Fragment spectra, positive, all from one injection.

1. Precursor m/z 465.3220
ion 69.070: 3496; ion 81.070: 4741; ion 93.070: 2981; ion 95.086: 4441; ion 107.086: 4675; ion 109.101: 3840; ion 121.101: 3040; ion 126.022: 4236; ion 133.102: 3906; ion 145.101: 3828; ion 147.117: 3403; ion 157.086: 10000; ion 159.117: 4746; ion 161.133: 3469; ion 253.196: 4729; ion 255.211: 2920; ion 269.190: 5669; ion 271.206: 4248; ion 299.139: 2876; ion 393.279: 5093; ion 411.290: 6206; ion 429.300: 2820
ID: Ion formula C27H45O6+; adduct and structure open. Confidence 0.95. Eluted at 252 s.
Peak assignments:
- 69.070: C5H9+
- 81.070: C6H9+
- 93.070: C7H9+
- 95.086: C7H11+
- 107.086: C8H11+
- 109.101: C8H13+
- 121.101: C9H13+
- 133.102: C10H13+
- 145.101: C11H13+
- 147.117: C11H15+
- 157.086: C8H13O3+
- 159.117: C12H15+
- 161.133: C12H17+
- 253.196: C19H25+
- 255.211: C19H27+
- 271.206: C19H27O+ loss of C8H18O5
- 393.279: C27H37O2+ loss of H8O4
- 411.290: C27H39O3+ loss of 3 H2O
- 429.300: C27H41O4+ loss of 2 H2O

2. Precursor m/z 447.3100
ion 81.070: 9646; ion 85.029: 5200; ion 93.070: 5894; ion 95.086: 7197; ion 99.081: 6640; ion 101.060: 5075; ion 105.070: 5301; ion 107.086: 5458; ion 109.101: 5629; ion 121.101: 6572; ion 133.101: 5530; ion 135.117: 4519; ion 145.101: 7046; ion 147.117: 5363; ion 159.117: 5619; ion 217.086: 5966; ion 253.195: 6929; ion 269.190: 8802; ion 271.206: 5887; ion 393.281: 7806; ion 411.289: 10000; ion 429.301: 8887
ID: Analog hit: cholic acid | CC(CCC(=O)O)C1CCC2C3C(O)CC4CC(O)CCC4(C)C3CC(O)C12C | [M+H-H2O]+ | delta +56.0262 | +C3H4O. (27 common, 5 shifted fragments) Ion formula C27H43O5+. The scaffold is a hypothesis. Eluted at 254 s.
Peak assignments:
- 81.070: C6H9+
- 93.070: C7H9+
- 95.086: C7H11+
- 101.060: C5H9O2+
- 105.070: C8H9+
- 107.086: C8H11+
- 109.101: C8H13+
- 121.101: C9H13+
- 133.101: C10H13+
- 135.117: C10H15+
- 145.101: C11H13+
- 147.117: C11H15+
- 159.117: C12H15+
- 269.190: C19H25O+ loss of C8H18O4
- 271.206: C19H27O+ loss of C8H16O4
- 393.281: C27H37O2+ loss of 3 H2O
- 411.289: C27H39O3+ loss of 2 H2O
- 429.301: C27H41O4+ loss of H2O

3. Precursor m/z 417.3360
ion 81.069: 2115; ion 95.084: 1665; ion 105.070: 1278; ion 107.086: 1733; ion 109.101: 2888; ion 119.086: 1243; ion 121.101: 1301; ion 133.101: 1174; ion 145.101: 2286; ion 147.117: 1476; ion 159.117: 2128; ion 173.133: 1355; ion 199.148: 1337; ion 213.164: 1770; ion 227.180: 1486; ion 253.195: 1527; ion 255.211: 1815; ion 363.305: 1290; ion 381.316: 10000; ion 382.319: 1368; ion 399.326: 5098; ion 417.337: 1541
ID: Ion formula C27H45O3+; adduct and structure open. Class: Steroids and steroid derivatives. Confidence 1.00. Eluted at 265 s.
Peak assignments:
- 81.069: C6H9+
- 105.070: C8H9+
- 107.086: C8H11+
- 109.101: C8H13+
- 119.086: C9H11+
- 121.101: C9H13+
- 133.101: C10H13+
- 145.101: C11H13+
- 147.117: C11H15+
- 159.117: C12H15+
- 173.133: C13H17+
- 199.148: C15H19+
- 213.164: C16H21+
- 227.180: C17H23+ loss of C10H22O3
- 255.211: C19H27+ loss of C8H18O3
- 363.305: C27H39+ loss of 3 H2O
- 381.316: C27H41O+ loss of 2 H2O
- 399.326: C27H43O2+ loss of H2O
- 417.337: C27H45O3+ (precursor)

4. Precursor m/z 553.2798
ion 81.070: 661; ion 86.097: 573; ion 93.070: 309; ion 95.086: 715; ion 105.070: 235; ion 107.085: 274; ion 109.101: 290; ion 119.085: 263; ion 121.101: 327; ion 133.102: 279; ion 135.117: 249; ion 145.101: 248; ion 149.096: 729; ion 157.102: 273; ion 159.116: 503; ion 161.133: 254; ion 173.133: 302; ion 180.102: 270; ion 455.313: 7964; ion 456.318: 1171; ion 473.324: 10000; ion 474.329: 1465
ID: C27H46NaO8S+; most likely C27H46O8S as [M+Na]+. No structure assigned. Class: Steroids and steroid derivatives. Confidence 0.96. Eluted at 259 s.
Peak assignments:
- 81.070: C6H9+
- 95.086: C7H11+
- 149.096: C10H13O+
- 159.116: C12H15+
- 455.313: C27H44NaO4+ loss of H2O4S
- 473.324: C27H46NaO5+ loss of SO3

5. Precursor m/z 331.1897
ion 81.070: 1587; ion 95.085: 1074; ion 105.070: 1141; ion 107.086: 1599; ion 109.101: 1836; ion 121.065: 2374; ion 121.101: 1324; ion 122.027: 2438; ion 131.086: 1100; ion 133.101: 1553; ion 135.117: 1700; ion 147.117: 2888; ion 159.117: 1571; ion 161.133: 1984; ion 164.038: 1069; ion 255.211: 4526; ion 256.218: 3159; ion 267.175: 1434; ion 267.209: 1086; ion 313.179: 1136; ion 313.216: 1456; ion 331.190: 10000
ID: Ion formula C20H27O4+; adduct and structure open. Confidence 0.99. Eluted at 261 s.
Peak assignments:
- 81.070: C6H9+
- 95.085: C7H11+
- 105.070: C8H9+
- 107.086: C8H11+
- 109.101: C8H13+
- 121.065: C8H9O+
- 121.101: C9H13+
- 131.086: C10H11+
- 133.101: C10H13+ loss of C10H14O4
- 135.117: C10H15+ loss of C10H12O4
- 147.117: C11H15+ loss of C9H12O4
- 159.117: C12H15+ loss of C8H12O4
- 161.133: C12H17+ loss of C8H10O4
- 267.175: C19H23O+ loss of CH2O2 + H2O
- 313.179: C20H25O3+ loss of H2O
- 331.190: C20H27O4+ (precursor)

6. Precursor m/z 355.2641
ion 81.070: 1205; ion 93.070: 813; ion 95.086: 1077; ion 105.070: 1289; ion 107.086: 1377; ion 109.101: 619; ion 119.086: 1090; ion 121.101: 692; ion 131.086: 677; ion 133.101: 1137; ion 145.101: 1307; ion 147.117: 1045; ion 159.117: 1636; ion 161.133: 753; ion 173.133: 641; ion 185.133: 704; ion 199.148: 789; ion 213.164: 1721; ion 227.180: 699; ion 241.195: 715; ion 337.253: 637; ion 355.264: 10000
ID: Ion formula C24H35O2+; adduct and structure open. Class: Steroids and steroid derivatives. Confidence 1.00. Eluted at 255 s.
Peak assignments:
- 81.070: C6H9+
- 93.070: C7H9+
- 95.086: C7H11+
- 105.070: C8H9+
- 107.086: C8H11+
- 109.101: C8H13+
- 119.086: C9H11+
- 121.101: C9H13+
- 131.086: C10H11+
- 133.101: C10H13+
- 145.101: C11H13+
- 147.117: C11H15+
- 159.117: C12H15+ loss of C12H20O2
- 161.133: C12H17+ loss of C12H18O2
- 173.133: C13H17+ loss of C11H18O2
- 185.133: C14H17+ loss of C10H18O2
- 199.148: C15H19+ loss of C9H16O2
- 213.164: C16H21+ loss of C8H14O2
- 227.180: C17H23+ loss of C7H12O2
- 241.195: C18H25+ loss of C6H10O2
- 337.253: C24H33O+ loss of H2O
- 355.264: C24H35O2+ (precursor)

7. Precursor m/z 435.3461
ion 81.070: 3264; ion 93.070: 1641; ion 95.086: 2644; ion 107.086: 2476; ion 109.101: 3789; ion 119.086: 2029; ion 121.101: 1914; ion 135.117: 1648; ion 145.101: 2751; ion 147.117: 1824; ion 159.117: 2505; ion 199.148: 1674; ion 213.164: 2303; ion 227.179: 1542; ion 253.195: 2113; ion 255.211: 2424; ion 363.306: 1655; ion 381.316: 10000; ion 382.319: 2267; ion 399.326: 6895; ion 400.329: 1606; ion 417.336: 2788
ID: Ion formula C27H47O4+; adduct and structure open. Class: Steroids and steroid derivatives. Confidence 1.00. Eluted at 266 s.
Peak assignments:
- 81.070: C6H9+
- 93.070: C7H9+
- 95.086: C7H11+
- 107.086: C8H11+
- 109.101: C8H13+
- 119.086: C9H11+
- 121.101: C9H13+
- 135.117: C10H15+
- 145.101: C11H13+
- 147.117: C11H15+
- 159.117: C12H15+
- 199.148: C15H19+
- 213.164: C16H21+
- 227.179: C17H23+
- 363.306: C27H39+ loss of H8O4
- 381.316: C27H41O+ loss of 3 H2O
- 399.326: C27H43O2+ loss of 2 H2O
- 417.336: C27H45O3+ loss of H2O

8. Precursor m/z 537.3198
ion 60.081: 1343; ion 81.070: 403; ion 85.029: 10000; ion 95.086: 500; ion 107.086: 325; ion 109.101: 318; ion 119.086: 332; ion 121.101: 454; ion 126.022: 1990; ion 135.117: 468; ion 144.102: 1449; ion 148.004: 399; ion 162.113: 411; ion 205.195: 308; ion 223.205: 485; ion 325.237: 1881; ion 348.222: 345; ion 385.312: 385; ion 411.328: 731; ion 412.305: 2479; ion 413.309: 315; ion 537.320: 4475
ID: C25H49N2O8S+; most likely C25H48N2O8S as [M+H]+. No structure assigned. Class: Fatty Acyls. Confidence 0.95. Eluted at 253 s.
Peak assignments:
- 60.081: C3H10N+
- 81.070: C6H9+
- 85.029: C4H5O2+
- 95.086: C7H11+
- 121.101: C9H13+
- 126.022: C2H8NO3S+
- 135.117: C10H15+
- 144.102: C7H14NO2+
- 162.113: C7H16NO3+
- 223.205: C15H27O+
- 325.237: C19H33O4+
- 412.305: C23H42NO5+ loss of C2H7NO3S
- 537.320: C25H49N2O8S+ (precursor)
Possible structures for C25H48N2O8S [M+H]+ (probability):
- C[N+](C)(C)CC(CC(=O)[O-])OC(=O)CCCCCCCCCCCCCCC(=O)NCCS(=O)(=O)O (in silico): 21%
- none of these: 79%

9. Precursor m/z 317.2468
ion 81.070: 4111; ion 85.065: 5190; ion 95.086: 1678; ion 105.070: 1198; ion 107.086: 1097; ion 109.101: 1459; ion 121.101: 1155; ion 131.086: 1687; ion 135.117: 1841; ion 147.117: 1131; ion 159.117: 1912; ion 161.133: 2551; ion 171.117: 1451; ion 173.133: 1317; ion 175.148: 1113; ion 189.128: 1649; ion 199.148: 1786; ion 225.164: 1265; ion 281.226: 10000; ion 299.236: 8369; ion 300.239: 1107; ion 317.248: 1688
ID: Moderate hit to pregnenolone, CC(=O)C1CCC2C3CC=C4CC(O)CCC4(C)C3CCC12C; C21H32O2 as [M+H]+. The formula is firmer than the structure. Eluted at 265 s.
Peak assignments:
- 81.070: C6H9+
- 85.065: C5H9O+
- 95.086: C7H11+
- 105.070: C8H9+
- 107.086: C8H11+
- 109.101: C8H13+
- 121.101: C9H13+ loss of C12H20O2
- 131.086: C10H11+ loss of C11H22O2
- 135.117: C10H15+ loss of C11H18O2
- 147.117: C11H15+ loss of C10H18O2
- 159.117: C12H15+ loss of C9H18O2
- 161.133: C12H17+ loss of C9H16O2
- 171.117: C13H15+ loss of C8H18O2
- 173.133: C13H17+ loss of C8H16O2
- 175.148: C13H19+ loss of C8H14O2
- 199.148: C15H19+ loss of C6H14O2
- 281.226: C21H29+ loss of 2 H2O
- 299.236: C21H31O+ loss of H2O
- 317.248: C21H33O2+ (precursor)

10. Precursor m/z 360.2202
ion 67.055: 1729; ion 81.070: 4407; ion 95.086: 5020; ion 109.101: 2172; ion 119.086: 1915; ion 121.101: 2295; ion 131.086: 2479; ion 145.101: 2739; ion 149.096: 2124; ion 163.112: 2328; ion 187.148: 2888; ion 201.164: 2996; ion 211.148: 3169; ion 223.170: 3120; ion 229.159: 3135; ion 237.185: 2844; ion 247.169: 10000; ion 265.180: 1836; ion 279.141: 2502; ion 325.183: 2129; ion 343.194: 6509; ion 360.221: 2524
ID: Tentative composition C18H34NO4S+. Confidence 0.76. Eluted at 258 s.
Peak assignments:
- 67.055: C5H7+
- 81.070: C6H9+
- 95.086: C7H11+
- 109.101: C8H13+
- 119.086: C9H11+
- 121.101: C9H13+
- 131.086: C10H11+
- 145.101: C11H13+
- 149.096: C10H13O+
- 163.112: C11H15O+ loss of C7H19NO3S
- 187.148: C14H19+ loss of C4H15NO4S
- 201.164: C15H21+ loss of C3H13NO4S
- 211.148: C16H19+ loss of C2H15NO4S
- 223.170: C14H23O2+ loss of C4H11NO2S
- 229.159: C16H21O+ loss of C2H13NO3S
- 237.185: C15H25O2+ loss of C3H9NO2S
- 247.169: C16H23O2+ loss of C2H11NO2S
- 265.180: C16H25O3+ loss of C2H9NOS
- 279.141: C16H23O2S+ loss of C2H11NO2
- 325.183: C18H29O3S+ loss of H2O + NH3
- 343.194: C18H31O4S+ loss of NH3
- 360.221: C18H34NO4S+ (precursor)

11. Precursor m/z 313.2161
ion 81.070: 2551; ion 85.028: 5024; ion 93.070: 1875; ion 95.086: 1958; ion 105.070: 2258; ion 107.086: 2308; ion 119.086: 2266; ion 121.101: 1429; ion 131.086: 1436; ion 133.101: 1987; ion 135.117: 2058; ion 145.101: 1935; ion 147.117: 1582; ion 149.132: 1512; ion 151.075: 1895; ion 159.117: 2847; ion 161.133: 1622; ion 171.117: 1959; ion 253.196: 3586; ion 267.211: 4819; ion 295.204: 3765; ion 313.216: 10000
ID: Ion formula C21H29O2+; adduct and structure open. Confidence 0.99. Eluted at 252 s.
Peak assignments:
- 81.070: C6H9+
- 85.028: C4H5O2+
- 93.070: C7H9+
- 95.086: C7H11+
- 105.070: C8H9+
- 107.086: C8H11+
- 119.086: C9H11+ loss of C12H18O2
- 121.101: C9H13+ loss of C12H16O2
- 131.086: C10H11+ loss of C11H18O2
- 133.101: C10H13+ loss of C11H16O2
- 135.117: C10H15+ loss of C11H14O2
- 145.101: C11H13+ loss of C10H16O2
- 147.117: C11H15+ loss of C10H14O2
- 149.132: C11H17+ loss of C10H12O2
- 151.075: C9H11O2+ loss of C12H18
- 159.117: C12H15+ loss of C9H14O2
- 161.133: C12H17+ loss of C9H12O2
- 171.117: C13H15+ loss of C8H14O2
- 253.196: C19H25+ loss of C2H4O2
- 267.211: C20H27+ loss of CH2O2
- 295.204: C21H27O+ loss of H2O
- 313.216: C21H29O2+ (precursor)

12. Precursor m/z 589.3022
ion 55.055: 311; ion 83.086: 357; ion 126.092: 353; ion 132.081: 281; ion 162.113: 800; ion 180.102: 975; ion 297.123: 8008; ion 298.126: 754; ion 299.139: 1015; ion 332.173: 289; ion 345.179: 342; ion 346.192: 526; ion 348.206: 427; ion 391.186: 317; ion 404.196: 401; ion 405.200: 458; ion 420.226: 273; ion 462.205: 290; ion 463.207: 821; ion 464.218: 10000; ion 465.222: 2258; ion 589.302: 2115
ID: C33H41N4O6+; most likely C33H40N4O6 as [M+H]+. No structure assigned. Confidence 0.95. Eluted at 258 s.
Peak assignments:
- 162.113: C7H16NO3+
- 180.102: C10H14NO2+
- 297.123: C17H17N2O3+
- 299.139: C17H19N2O3+
- 346.192: C22H24N3O+
- 348.206: C22H26N3O+
- 404.196: C24H26N3O3+ loss of C9H15NO3
- 464.218: C26H30N3O5+ loss of C7H11NO
- 589.302: C33H41N4O6+ (precursor)
Possible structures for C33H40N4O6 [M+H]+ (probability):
- CCC1=C(C)C(C=c2[nH]c(=Cc3[nH]c(CC4NC(=O)C(C)=C4CC)c(C)c3CCC(=O)O)c(CCC(=O)O)c2C)=NC1=O: 43%
- none of these: 57%

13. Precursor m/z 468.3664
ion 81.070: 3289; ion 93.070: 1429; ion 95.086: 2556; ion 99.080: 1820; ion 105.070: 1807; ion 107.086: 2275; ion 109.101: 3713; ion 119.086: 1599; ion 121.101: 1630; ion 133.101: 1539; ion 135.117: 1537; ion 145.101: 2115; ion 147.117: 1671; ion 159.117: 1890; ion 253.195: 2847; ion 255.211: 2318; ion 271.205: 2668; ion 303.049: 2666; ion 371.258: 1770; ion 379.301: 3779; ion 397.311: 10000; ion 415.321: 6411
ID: C27H50NO5+; most likely C27H46O5 as [M+NH4]+. No structure assigned. Class: Steroids and steroid derivatives. Confidence 0.92. Eluted at 264 s.
Peak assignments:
- 81.070: C6H9+
- 93.070: C7H9+
- 95.086: C7H11+
- 99.080: C6H11O+
- 105.070: C8H9+
- 107.086: C8H11+
- 109.101: C8H13+
- 119.086: C9H11+
- 121.101: C9H13+
- 133.101: C10H13+
- 135.117: C10H15+
- 145.101: C11H13+
- 147.117: C11H15+
- 159.117: C12H15+
- 253.195: C19H25+
- 255.211: C19H27+
- 379.301: C27H39O+ loss of H11NO4
- 397.311: C27H41O2+ loss of H9NO3
- 415.321: C27H43O3+ loss of 2 H2O + NH3

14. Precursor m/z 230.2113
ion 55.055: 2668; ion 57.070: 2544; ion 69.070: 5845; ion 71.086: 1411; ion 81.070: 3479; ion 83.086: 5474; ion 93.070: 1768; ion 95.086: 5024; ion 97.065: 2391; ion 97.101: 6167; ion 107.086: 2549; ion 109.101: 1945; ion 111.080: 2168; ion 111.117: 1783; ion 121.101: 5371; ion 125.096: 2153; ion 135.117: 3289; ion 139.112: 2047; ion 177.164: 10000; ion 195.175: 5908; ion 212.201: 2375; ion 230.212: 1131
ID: Ion formula C13H28NO2+; adduct and structure open. Class: Fatty Acyls. Confidence 0.99. Eluted at 264 s.
Peak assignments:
- 55.055: C4H7+ loss of C9H21NO2
- 57.070: C4H9+ loss of C9H19NO2
- 69.070: C5H9+ loss of C8H19NO2
- 71.086: C5H11+ loss of C8H17NO2
- 81.070: C6H9+ loss of C7H19NO2
- 83.086: C6H11+ loss of C7H17NO2
- 93.070: C7H9+ loss of C6H19NO2
- 95.086: C7H11+ loss of C6H17NO2
- 97.065: C6H9O+ loss of C7H19NO
- 97.101: C7H13+ loss of C6H15NO2
- 107.086: C8H11+ loss of C5H17NO2
- 109.101: C8H13+ loss of C5H15NO2
- 111.080: C7H11O+ loss of C6H17NO
- 111.117: C8H15+ loss of C5H13NO2
- 121.101: C9H13+ loss of C4H15NO2
- 125.096: C8H13O+ loss of C5H15NO
- 135.117: C10H15+ loss of C3H13NO2
- 177.164: C13H21+ loss of 2 H2O + NH3
- 195.175: C13H23O+ loss of H2O + NH3
- 212.201: C13H26NO+ loss of H2O
- 230.212: C13H28NO2+ (precursor)

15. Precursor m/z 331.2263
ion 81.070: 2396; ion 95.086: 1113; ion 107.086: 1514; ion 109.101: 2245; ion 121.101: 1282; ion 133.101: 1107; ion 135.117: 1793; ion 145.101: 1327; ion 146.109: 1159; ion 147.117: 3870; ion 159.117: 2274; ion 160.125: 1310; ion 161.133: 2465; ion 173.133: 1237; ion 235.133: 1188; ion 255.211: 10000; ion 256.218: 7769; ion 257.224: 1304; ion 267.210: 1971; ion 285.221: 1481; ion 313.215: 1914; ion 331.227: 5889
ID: Ion formula C21H31O3+; adduct and structure open. Class: Steroids and steroid derivatives. Confidence 0.99. Eluted at 263 s.
Peak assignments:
- 81.070: C6H9+
- 95.086: C7H11+
- 107.086: C8H11+
- 109.101: C8H13+
- 121.101: C9H13+
- 133.101: C10H13+ loss of C11H18O3
- 135.117: C10H15+ loss of C11H16O3
- 145.101: C11H13+ loss of C10H18O3
- 146.109: C11H14+•
- 147.117: C11H15+ loss of C10H16O3
- 159.117: C12H15+ loss of C9H16O3
- 160.125: C12H16+•
- 161.133: C12H17+ loss of C9H14O3
- 173.133: C13H17+ loss of C8H14O3
- 235.133: C14H19O3+ loss of C7H12
- 255.211: C19H27+ loss of C2H4O3
- 256.218: C19H28+•
- 267.210: C20H27+ loss of CH2O2 + H2O
- 285.221: C20H29O+ loss of CH2O2
- 313.215: C21H29O2+ loss of H2O
- 331.227: C21H31O3+ (precursor)

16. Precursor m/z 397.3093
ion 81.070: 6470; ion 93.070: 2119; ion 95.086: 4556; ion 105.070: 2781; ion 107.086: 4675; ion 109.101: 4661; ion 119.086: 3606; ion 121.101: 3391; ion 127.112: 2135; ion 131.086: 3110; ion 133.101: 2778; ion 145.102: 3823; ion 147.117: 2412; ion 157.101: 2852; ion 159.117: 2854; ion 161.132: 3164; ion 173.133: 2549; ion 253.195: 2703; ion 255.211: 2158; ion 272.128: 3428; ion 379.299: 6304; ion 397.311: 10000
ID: Ion formula C27H41O2+; adduct and structure open. Class: Steroids and steroid derivatives. Confidence 1.00. Eluted at 254 s.
Peak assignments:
- 81.070: C6H9+
- 93.070: C7H9+
- 95.086: C7H11+
- 105.070: C8H9+
- 107.086: C8H11+
- 109.101: C8H13+
- 119.086: C9H11+
- 121.101: C9H13+
- 127.112: C8H15O+
- 131.086: C10H11+
- 133.101: C10H13+
- 145.102: C11H13+
- 147.117: C11H15+
- 157.101: C12H13+
- 159.117: C12H15+
- 161.132: C12H17+
- 173.133: C13H17+
- 253.195: C19H25+ loss of C8H16O2
- 255.211: C19H27+ loss of C8H14O2
- 379.299: C27H39O+ loss of H2O
- 397.311: C27H41O2+ (precursor)

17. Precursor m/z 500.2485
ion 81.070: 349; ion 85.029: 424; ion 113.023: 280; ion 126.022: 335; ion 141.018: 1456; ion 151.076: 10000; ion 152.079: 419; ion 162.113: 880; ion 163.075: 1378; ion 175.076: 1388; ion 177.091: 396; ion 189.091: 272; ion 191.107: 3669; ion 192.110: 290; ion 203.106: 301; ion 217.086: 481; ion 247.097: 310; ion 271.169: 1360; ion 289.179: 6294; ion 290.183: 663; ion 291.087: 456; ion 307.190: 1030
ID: C24H38NO10+; most likely C24H34O10 as [M+NH4]+. No structure assigned. Confidence 0.99. Eluted at 256 s.
Peak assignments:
- 85.029: C4H5O2+
- 141.018: C6H5O4+
- 151.076: C9H11O2+
- 162.113: C7H16NO3+
- 163.075: C10H11O2+
- 175.076: C11H11O2+
- 191.107: C12H15O2+
- 217.086: C13H13O3+
- 271.169: C18H23O2+
- 289.179: C18H25O3+
- 307.190: C18H27O4+ loss of C6H11NO6

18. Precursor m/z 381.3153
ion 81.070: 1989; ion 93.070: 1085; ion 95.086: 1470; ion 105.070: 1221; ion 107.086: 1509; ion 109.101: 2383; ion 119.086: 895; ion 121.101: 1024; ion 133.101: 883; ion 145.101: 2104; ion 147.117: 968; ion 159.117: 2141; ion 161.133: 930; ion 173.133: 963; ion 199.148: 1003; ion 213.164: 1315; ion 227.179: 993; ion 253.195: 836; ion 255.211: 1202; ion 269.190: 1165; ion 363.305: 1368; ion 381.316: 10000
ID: Ion formula C27H41O+; adduct and structure open. Class: Steroids and steroid derivatives. Possibly formed in the source. Confidence 1.00. Eluted at 266 s.
Peak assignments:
- 81.070: C6H9+
- 93.070: C7H9+
- 95.086: C7H11+
- 105.070: C8H9+
- 107.086: C8H11+
- 109.101: C8H13+
- 119.086: C9H11+
- 121.101: C9H13+
- 133.101: C10H13+
- 145.101: C11H13+
- 147.117: C11H15+
- 159.117: C12H15+
- 161.133: C12H17+
- 173.133: C13H17+
- 199.148: C15H19+ loss of C12H22O
- 213.164: C16H21+ loss of C11H20O
- 227.179: C17H23+ loss of C10H18O
- 253.195: C19H25+ loss of C8H16O
- 255.211: C19H27+ loss of C8H14O
- 269.190: C19H25O+ loss of C8H16
- 363.305: C27H39+ loss of H2O
- 381.316: C27H41O+ (precursor)

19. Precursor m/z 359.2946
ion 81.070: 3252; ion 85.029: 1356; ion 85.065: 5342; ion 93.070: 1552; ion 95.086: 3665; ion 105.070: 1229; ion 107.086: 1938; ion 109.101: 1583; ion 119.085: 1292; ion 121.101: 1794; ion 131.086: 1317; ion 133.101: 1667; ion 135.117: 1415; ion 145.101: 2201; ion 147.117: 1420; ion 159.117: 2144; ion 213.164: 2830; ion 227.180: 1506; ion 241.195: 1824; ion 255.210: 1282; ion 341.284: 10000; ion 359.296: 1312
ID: Ion formula C24H39O2+; adduct and structure open. Class: Steroids and steroid derivatives. Confidence 1.00. Eluted at 263 s.
Peak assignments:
- 81.070: C6H9+
- 85.029: C4H5O2+
- 85.065: C5H9O+
- 93.070: C7H9+
- 95.086: C7H11+
- 105.070: C8H9+
- 107.086: C8H11+
- 109.101: C8H13+
- 119.085: C9H11+
- 121.101: C9H13+
- 131.086: C10H11+
- 133.101: C10H13+
- 135.117: C10H15+
- 145.101: C11H13+
- 147.117: C11H15+
- 159.117: C12H15+
- 213.164: C16H21+ loss of C8H18O2
- 227.180: C17H23+ loss of C7H16O2
- 241.195: C18H25+ loss of C6H14O2
- 255.210: C19H27+ loss of C5H12O2
- 341.284: C24H37O+ loss of H2O
- 359.296: C24H39O2+ (precursor)
Possible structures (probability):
- CC(CCCO)C1CCC2=C3CCC4CC(O)CCC4(C)C3CC(O)C21C as [M+H-H2O]+: 17%
- 5beta-Cholane-3alpha,7alpha,12alpha,24-tetrol, CC(CCCO)C1CCC2C3C(O)CC4CC(O)CCC4(C)C3CC(O)C12C as [M+H-2H2O]+: 7%
- none of these: 76%

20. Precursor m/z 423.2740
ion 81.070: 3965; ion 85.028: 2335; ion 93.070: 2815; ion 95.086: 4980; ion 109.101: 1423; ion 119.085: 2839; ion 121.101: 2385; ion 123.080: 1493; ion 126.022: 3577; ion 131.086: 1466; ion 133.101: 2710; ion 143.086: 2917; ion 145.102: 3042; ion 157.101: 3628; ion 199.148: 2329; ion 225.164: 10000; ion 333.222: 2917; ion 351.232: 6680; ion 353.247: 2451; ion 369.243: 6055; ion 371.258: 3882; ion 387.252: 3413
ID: Ion formula C24H39O6+; adduct and structure open. Another ion of the same compound would help confirm this. Confidence 0.93. Eluted at 262 s.
Peak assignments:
- 81.070: C6H9+
- 85.028: C4H5O2+
- 93.070: C7H9+
- 95.086: C7H11+
- 109.101: C8H13+
- 119.085: C9H11+
- 121.101: C9H13+
- 123.080: C8H11O+
- 131.086: C10H11+
- 133.101: C10H13+
- 143.086: C11H11+
- 145.102: C11H13+
- 157.101: C12H13+
- 199.148: C15H19+
- 225.164: C17H21+ loss of C7H18O6
- 333.222: C24H29O+ loss of H10O5
- 351.232: C24H31O2+ loss of H8O4
- 369.243: C24H33O3+ loss of 3 H2O
- 387.252: C24H35O4+ loss of 2 H2O
